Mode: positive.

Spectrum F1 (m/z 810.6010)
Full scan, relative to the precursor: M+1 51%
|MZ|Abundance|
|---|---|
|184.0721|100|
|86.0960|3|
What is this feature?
Likely formula C46H84NO8P ([M+H]+, ion C46H85NO8P+). (p = 0.96). RT = 11.4 min Energy setting: 27.
Peak formulas, by exact mass: 184.0721 C5H15NO4P+

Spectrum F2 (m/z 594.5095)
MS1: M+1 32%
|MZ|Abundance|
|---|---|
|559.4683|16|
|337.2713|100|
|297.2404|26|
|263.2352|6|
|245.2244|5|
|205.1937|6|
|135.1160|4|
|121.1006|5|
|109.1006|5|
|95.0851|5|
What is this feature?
Fragments are those of a diacylglycerol. Mass fits DG 15:1_18:2, C36H64O5, as [M+NH4]+. RT = 11.4 min Energy setting: 27.
Peak formulas, by exact mass: 559.4683 C36H63O4+ loss of H2O + NH3; 337.2713 C21H37O3+; 297.2404 C18H33O3+; 263.2352 C18H31O+; 245.2244 C18H29+; 205.1937 C15H25+; 135.1160 C10H15+; 121.1006 C9H13+; 109.1006 C8H13+; 95.0851 C7H11+

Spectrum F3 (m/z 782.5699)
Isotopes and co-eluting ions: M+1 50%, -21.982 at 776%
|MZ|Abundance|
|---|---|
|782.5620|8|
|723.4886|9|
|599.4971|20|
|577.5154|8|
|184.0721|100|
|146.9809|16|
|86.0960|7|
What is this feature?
Level 3: C42H82NO8P | [M+Na]+ | PC 34:1 or isomer. Only the total of carbons and double bonds is known. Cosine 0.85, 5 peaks. RT = 12.4 min Energy setting: 27.
Peak formulas, by exact mass: 782.5620 C42H82NNaO8P+ precursor; 146.9809 C2H5NaO4P+; 86.0960 C5H12N+

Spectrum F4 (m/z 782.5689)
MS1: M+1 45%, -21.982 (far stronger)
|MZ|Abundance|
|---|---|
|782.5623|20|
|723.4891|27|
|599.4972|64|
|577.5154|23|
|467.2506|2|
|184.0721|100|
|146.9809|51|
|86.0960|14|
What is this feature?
Ion formula C42H82NNaO8P+; adduct and structure open. (p = 0.97). RT = 11.8 min Energy setting: 27.
Peak formulas, by exact mass: 782.5623 C42H82NNaO8P+ precursor; 723.4891 C39H73NaO8P+ loss of C3H9N; 146.9809 C2H5NaO4P+; 86.0960 C5H12N+

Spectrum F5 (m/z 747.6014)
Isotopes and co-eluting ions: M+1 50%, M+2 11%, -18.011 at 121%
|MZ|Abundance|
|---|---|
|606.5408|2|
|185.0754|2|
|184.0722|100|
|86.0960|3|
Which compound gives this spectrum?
Ion formula C41H84N2O7P+; adduct and structure open. This ion alone may not settle the call. (p = 0.92). RT = 11.5 min Energy setting: 27.
Peak formulas, by exact mass: 184.0722 C5H15NO4P+

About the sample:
Sample origin: Helicoverpa armigera
MS platform: Thermo Fusion Tribrid Orbitrap
Treatment: artificial diet (control)
Time: early response (0.5-6 h)
Method: positive mode
Medium: artificial diet
Material: whole larvae
Sample metadata: sample source: Early
Title: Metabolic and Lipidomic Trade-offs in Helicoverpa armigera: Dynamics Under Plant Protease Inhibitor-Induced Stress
